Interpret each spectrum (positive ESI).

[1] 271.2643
HIGH [>50%]: 57.071 [C4H9+], 271.263 [precursor]
MID [10-50%]: 55.055 [C4H7+], 69.071 [C5H9+], 71.086 [C5H11+], 83.086 [C6H11+], 85.102 [C6H13+], 97.102 [C7H13+], 103.076 [C5H11O2+], 117.091 [C6H13O2+]
ID: C17H35O2+; most likely C17H34O2 as [M+H]+. No structure assigned. Class: Fatty Acyls. Estimated probability 0.99. Eluted at 566 s.
Chance of each structure for C17H34O2 [M+H]+: 0.38 Methyl hexadecanoate, CCCCCCCCCCCCCCCC(=O)OC; 0.62 other

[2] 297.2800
HIGH [>50%]: 57.071 [C4H9+], 69.071 [C5H9+], 81.071 [C6H9+], 83.086 [C6H11+], 95.087 [C7H11+], 97.102 [C7H13+], 121.101 [C9H13+], 135.117 [C10H15+], 149.133 [C11H17+], 247.242
ID: Composition C19H37O2+; not identified further. Class: Fatty Acyls. Estimated probability 1.00. Eluted at 571 s.

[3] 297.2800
HIGH [>50%]: 57.071 [C4H9+], 69.071 [C5H9+], 81.071 [C6H9+], 83.086 [C6H11+], 95.087 [C7H11+], 97.102 [C7H13+], 111.118 [C8H15+], 121.102 [C9H13+], 135.117 [C10H15+], 247.243 [C18H31+ (CH6O2 lost)]
ID: Composition C19H37O2+; not identified further. Class: Fatty Acyls. Estimated probability 1.00. Eluted at 574 s.

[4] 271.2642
HIGH [>50%]: 57.071 [C4H9+], 271.263 [precursor]
MID [10-50%]: 69.071 [C5H9+], 71.086 [C5H11+], 83.086 [C6H11+], 85.102 [C6H13+], 97.102 [C7H13+], 103.076 [C5H11O2+], 117.091 [C6H13O2+]
LOW [<10%]: 55.055 [C4H7+]
ID: C17H35O2+; most likely C17H34O2 as [M+H]+. No structure assigned. Class: Fatty Acyls. Estimated probability 0.99. Eluted at 572 s.
Chance of each structure for C17H34O2 [M+H]+: 0.38 Methyl hexadecanoate, CCCCCCCCCCCCCCCC(=O)OC; 0.62 other

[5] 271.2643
HIGH [>50%]: 57.071 [C4H9+], 271.263 [precursor]
MID [10-50%]: 55.055 [C4H7+], 69.071 [C5H9+], 71.086 [C5H11+], 83.086 [C6H11+], 85.102 [C6H13+], 97.102 [C7H13+], 103.076 [C5H11O2+], 117.091 [C6H13O2+]
ID: C17H35O2+; most likely C17H34O2 as [M+H]+. No structure assigned. Class: Fatty Acyls. Estimated probability 0.99. Eluted at 568 s.
Chance of each structure for C17H34O2 [M+H]+: 0.38 Methyl hexadecanoate, CCCCCCCCCCCCCCCC(=O)OC; 0.62 other

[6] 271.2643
HIGH [>50%]: 57.071 [C4H9+], 271.263 [precursor]
MID [10-50%]: 55.055 [C4H7+], 69.071 [C5H9+], 71.087 [C5H11+], 83.086 [C6H11+], 85.102 [C6H13+], 97.102 [C7H13+], 103.076 [C5H11O2+], 117.092 [C6H13O2+]
ID: C17H35O2+; most likely C17H34O2 as [M+H]+. No structure assigned. Class: Fatty Acyls. Estimated probability 0.99. Eluted at 574 s.
Chance of each structure for C17H34O2 [M+H]+: 0.38 Methyl hexadecanoate, CCCCCCCCCCCCCCCC(=O)OC; 0.62 other

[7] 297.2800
HIGH [>50%]: 57.071 [C4H9+], 69.071 [C5H9+], 81.071 [C6H9+], 83.086 [C6H11+], 95.086 [C7H11+], 97.102 [C7H13+], 121.101 [C9H13+], 135.117 [C10H15+], 149.133 [C11H17+], 247.241
ID: Composition C19H37O2+; not identified further. Class: Fatty Acyls. Estimated probability 1.00. Eluted at 565 s.

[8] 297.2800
HIGH [>50%]: 57.071 [C4H9+], 69.071 [C5H9+], 71.087 [C5H11+], 83.087 [C6H11+], 95.086 [C7H11+], 97.102 [C7H13+], 121.102 [C9H13+], 135.117 [C10H15+], 149.133 [C11H17+], 247.243 [C18H31+ (CH6O2 lost)]
ID: Composition C19H37O2+; not identified further. Class: Fatty Acyls. Estimated probability 1.00. Eluted at 568 s.

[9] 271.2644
HIGH [>50%]: 57.071 [C4H9+], 271.263 [precursor]
MID [10-50%]: 55.055 [C4H7+], 69.071 [C5H9+], 71.087 [C5H11+], 83.086 [C6H11+], 85.102 [C6H13+], 97.102 [C7H13+], 103.076 [C5H11O2+], 117.091 [C6H13O2+]
ID: C17H35O2+; most likely C17H34O2 as [M+H]+. No structure assigned. Class: Fatty Acyls. Estimated probability 0.99. Eluted at 575 s.
Chance of each structure for C17H34O2 [M+H]+: 0.38 Methyl hexadecanoate, CCCCCCCCCCCCCCCC(=O)OC; 0.62 other

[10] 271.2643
HIGH [>50%]: 57.071 [C4H9+], 271.263 [precursor]
MID [10-50%]: 55.055 [C4H7+], 69.071 [C5H9+], 71.087 [C5H11+], 83.086 [C6H11+], 85.102 [C6H13+], 97.102 [C7H13+], 103.076 [C5H11O2+], 117.092 [C6H13O2+]
ID: C17H35O2+; most likely C17H34O2 as [M+H]+. No structure assigned. Class: Fatty Acyls. Estimated probability 0.99. Eluted at 571 s.
Chance of each structure for C17H34O2 [M+H]+: 0.38 Methyl hexadecanoate, CCCCCCCCCCCCCCCC(=O)OC; 0.62 other

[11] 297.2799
HIGH [>50%]: 57.071 [C4H9+], 69.071 [C5H9+], 81.071 [C6H9+], 83.086 [C6H11+], 95.086 [C7H11+], 97.102 [C7H13+], 121.102 [C9H13+], 135.117 [C10H15+], 149.133 [C11H17+], 247.243 [C18H31+ (CH6O2 lost)]
ID: Composition C19H37O2+; not identified further. Class: Fatty Acyls. Estimated probability 1.00. Eluted at 572 s.

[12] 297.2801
HIGH [>50%]: 57.071 [C4H9+], 69.071 [C5H9+], 81.071 [C6H9+], 83.087 [C6H11+], 95.086 [C7H11+], 97.102 [C7H13+], 121.102 [C9H13+], 135.117 [C10H15+], 247.243 [C18H31+ (CH6O2 lost)]
MID [10-50%]: 149.133 [C11H17+]
ID: Composition C19H37O2+; not identified further. Class: Fatty Acyls. Estimated probability 1.00. Eluted at 566 s.

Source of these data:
Organism or sample type: Streptomyces coelicolor
Instrument: Diones UltiMate 3000
Preparation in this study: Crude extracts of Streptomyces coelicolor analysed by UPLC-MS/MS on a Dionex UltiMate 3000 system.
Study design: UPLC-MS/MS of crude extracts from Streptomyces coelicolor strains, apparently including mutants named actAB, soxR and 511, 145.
Dataset: Streptomyces data August 2019
